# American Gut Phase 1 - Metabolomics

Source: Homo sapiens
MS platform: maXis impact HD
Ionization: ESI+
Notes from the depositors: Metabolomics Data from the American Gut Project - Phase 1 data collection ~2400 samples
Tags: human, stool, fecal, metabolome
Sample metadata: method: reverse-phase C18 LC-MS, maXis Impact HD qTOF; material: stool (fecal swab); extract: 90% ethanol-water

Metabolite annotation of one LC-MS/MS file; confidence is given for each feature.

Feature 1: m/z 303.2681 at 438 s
above 15% of base peak: [81.033 [C5H5O+]; 81.070 [C6H9+]; 83.085 [C6H11+]; 95.085 [C7H11+]; 97.100; 119.085 [C9H11+]; 121.100 [C9H13+]; 135.116 [C10H15+]; 285.258 [C21H33+]; 303.268 [precursor]]
below 15%: [93.069 [C7H9+]; 123.079 [C8H11O+]; 133.101 [C10H13+]; 145.101 [C11H13+]]
Identity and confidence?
The ion is C21H35O+. Estimated probability 1.00.

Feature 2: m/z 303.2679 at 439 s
above 15% of base peak: [81.033 [C5H5O+]; 81.069 [C6H9+]; 83.085 [C6H11+]; 93.070 [C7H9+]; 95.085 [C7H11+]; 97.100 [C7H13+]; 109.100 [C8H13+]; 119.085 [C9H11+]; 121.100 [C9H13+]; 123.078; 133.101 [C10H13+]; 173.131 [C13H17+]; 285.257 [C21H33+]; 303.269 [precursor]]
Best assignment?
The ion is C21H35O+. Estimated probability 1.00.

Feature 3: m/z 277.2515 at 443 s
above 15% of base peak: [81.033 [C5H5O+]; 95.048 [C6H7O+]; 277.252 [precursor]]
below 15%: [81.067; 92.056; 95.086 [C7H11+]; 96.053; 107.086 [C8H11+]; 123.110; 125.116]
Annotation?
The ion is C19H33O+. Estimated probability 0.99.
Chance of each structure for C19H32O [M+H]+: 2-[(E)-pentadec-1-enyl]furan, CCCCCCCCCCCCCC=Cc1ccco1: 0.11; not listed: 0.89

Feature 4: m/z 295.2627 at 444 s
above 15% of base peak: [85.028 [C4H5O2+]; 113.059 [C6H9O2+]; 295.263 [precursor]]
below 15%: [83.086 [C6H11+]; 85.101 [C6H13+]; 93.068; 95.048 [C6H7O+]; 95.086 [C7H11+]; 97.101 [C7H13+]; 107.089; 109.102; 119.085 [C9H11+]; 133.099; 259.239]
What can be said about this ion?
The ion is C19H35O2+. Estimated probability 0.98.

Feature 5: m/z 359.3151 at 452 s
above 15% of base peak: [81.070 [C6H9+]; 83.084; 95.086 [C7H11+]; 97.101 [C7H13+]; 109.101 [C8H13+]; 111.115; 123.114; 125.131; 137.129; 239.233; 263.273 [C19H35+]; 281.284 [C19H37O+]; 323.293 [C21H39O2+]; 341.304 [C21H41O3+]]
What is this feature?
The ion is C21H43O4+. Estimated probability 1.00.

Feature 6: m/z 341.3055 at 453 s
above 15% of base peak: [81.069 [C6H9+]; 83.086 [C6H11+]; 95.085 [C7H11+]; 97.101 [C7H13+]; 109.102 [C8H13+]; 111.119; 123.117 [C9H15+]; 125.130; 137.134; 263.273 [C19H35+]; 281.280; 341.309]
below 15%: [110.107; 323.297]
Identity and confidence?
The ion is C21H41O3+. Estimated probability 0.99.

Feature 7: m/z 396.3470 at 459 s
above 15% of base peak: [86.096 [C5H12N+]; 132.101 [C6H14NO2+]; 396.350 [precursor]]
below 15%: [81.070 [C6H9+]; 115.054; 121.103; 133.104; 137.130; 149.133 [C11H17+]; 191.097; 265.252 [C18H33O+]; 350.339 [C23H44NO+]; 377.324; 378.338]
Best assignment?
[M+H]+ of C24H45NO3. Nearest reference: FA 18:1 amide of leucine; the fit is partial. The chain is known only by its carbons and double bonds.

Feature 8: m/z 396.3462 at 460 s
above 15% of base peak: [86.096 [C5H12N+]; 132.101 [C6H14NO2+]; 396.345 [precursor]]
below 15%: [107.086 [C8H11+]; 133.100 [C10H13+]; 211.080; 213.200; 227.200; 265.252 [C18H33O+]; 350.343 [C23H44NO+]; 378.336]
Which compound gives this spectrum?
C24H45NO3, [M+H]+: FA 18:1 amide of leucine or an isomer (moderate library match). The chain is known only by its carbons and double bonds. Class: N-acyl amide.

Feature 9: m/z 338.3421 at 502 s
above 15% of base peak: [321.314 [C22H41O+]; 338.342 [precursor]]
below 15%: [81.070 [C6H9+]; 83.085 [C6H11+]; 95.084; 97.065 [C6H9O+]; 97.100 [C7H13+]; 100.075 [C5H10NO+]; 111.079 [C7H11O+]; 128.106 [C7H14NO+]; 142.121; 156.138 [C9H18NO+]; 303.303 [C22H39+]; 322.319]
What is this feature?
C22H44NO+; most likely C22H43NO as [M+H]+. No structure assigned. Estimated probability 0.96.

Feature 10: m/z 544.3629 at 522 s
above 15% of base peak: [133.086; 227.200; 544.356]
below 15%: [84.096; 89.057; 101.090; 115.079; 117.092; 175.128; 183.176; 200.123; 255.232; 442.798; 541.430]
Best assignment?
Unknown.

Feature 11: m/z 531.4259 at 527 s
above 15% of base peak: [117.090 [C6H13O2+]; 159.137 [C9H19O2+]; 171.137 [C10H19O2+]; 175.133 [C9H19O3+]; 199.168 [C12H23O2+]; 200.174; 227.196; 228.205; 233.188; 255.230 [C16H31O2+]]
below 15%: [75.967; 101.094; 256.237; 529.539]
Annotation?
The ion is C30H59O7+. Estimated probability 0.93.

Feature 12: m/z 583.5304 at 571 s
above 15% of base peak: [265.252 [C18H33O+]; 266.256; 281.244; 283.263 [C18H35O2+]; 284.265; 299.257 [C18H35O3+]; 300.264]
below 15%: [107.085 [C8H11+]; 135.117 [C10H15+]; 141.130; 181.159 [C12H21O+]; 247.242 [C18H31+]; 253.255; 581.450]
Annotation?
C36H71O5+; most likely C36H70O5 as [M+H]+. No structure assigned. Class: Fatty Acyls. Estimated probability 0.90.
Chance of each structure for C36H70O5 [M+H]+: 12-(12-hydroxyoctadecanoyloxy)octadecanoic acid, CCCCCCC(O)CCCCCCCCCCC(=O)OC(CCCCCC)CCCCCCCCCCC(=O)O: 0.13; 12-(7-hydroxyoctadecanoyloxy)octadecanoic acid, CCCCCCCCCCCC(O)CCCCCC(=O)OC(CCCCCC)CCCCCCCCCCC(=O)O: 0.06; not listed: 0.81

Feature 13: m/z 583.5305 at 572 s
above 15% of base peak: [265.251 [C18H33O+]; 283.263 [C18H35O2+]; 284.266; 299.257 [C18H35O3+]]
below 15%: [135.115; 149.132; 153.126; 191.179 [C14H23+]; 247.241 [C18H31+]; 266.257; 300.260; 529.504; 547.510 [C36H67O3+]; 548.510]
Best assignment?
C36H71O5+; most likely C36H70O5 as [M+H]+. No structure assigned. Class: Fatty Acyls. Estimated probability 0.96.
Chance of each structure for C36H70O5 [M+H]+: 12-(12-hydroxyoctadecanoyloxy)octadecanoic acid, CCCCCCC(O)CCCCCCCCCCC(=O)OC(CCCCCC)CCCCCCCCCCC(=O)O: 0.13; 12-(7-hydroxyoctadecanoyloxy)octadecanoic acid, CCCCCCCCCCCC(O)CCCCCC(=O)OC(CCCCCC)CCCCCCCCCCC(=O)O: 0.06; not listed: 0.81

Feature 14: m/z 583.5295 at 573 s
above 15% of base peak: [265.252 [C18H33O+]; 283.263 [C18H35O2+]; 284.267; 299.257 [C18H35O3+]]
below 15%: [135.115; 149.132 [C11H17+]; 153.128 [C10H17O+]; 247.242 [C18H31+]; 266.255; 285.270; 300.261; 529.500; 547.506 [C36H67O3+]; 548.512]
What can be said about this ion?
The ion is C36H71O5+. Class: Fatty Acyls. Estimated probability 0.99.

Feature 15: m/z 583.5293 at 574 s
above 15% of base peak: [265.253 [C18H33O+]; 283.262 [C18H35O2+]; 284.265]
below 15%: [121.102; 123.118; 149.133; 153.128; 163.149; 171.137 [C10H19O2+]; 247.241 [C18H31+]; 266.257; 299.257 [C18H35O3+]; 529.499 [C36H65O2+]; 547.505 [C36H67O3+]]
What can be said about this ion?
The ion is C36H71O5+. Class: Fatty Acyls. Estimated probability 0.99.

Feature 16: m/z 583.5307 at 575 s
above 15% of base peak: [265.251 [C18H33O+]; 283.262 [C18H35O2+]; 284.268]
below 15%: [85.101; 121.101; 135.117 [C10H15+]; 157.126; 199.166; 247.242 [C18H31+]; 266.257; 299.256 [C18H35O3+]; 300.260; 529.499; 547.509 [C36H67O3+]]
What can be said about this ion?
The ion is C36H71O5+. Estimated probability 0.99.
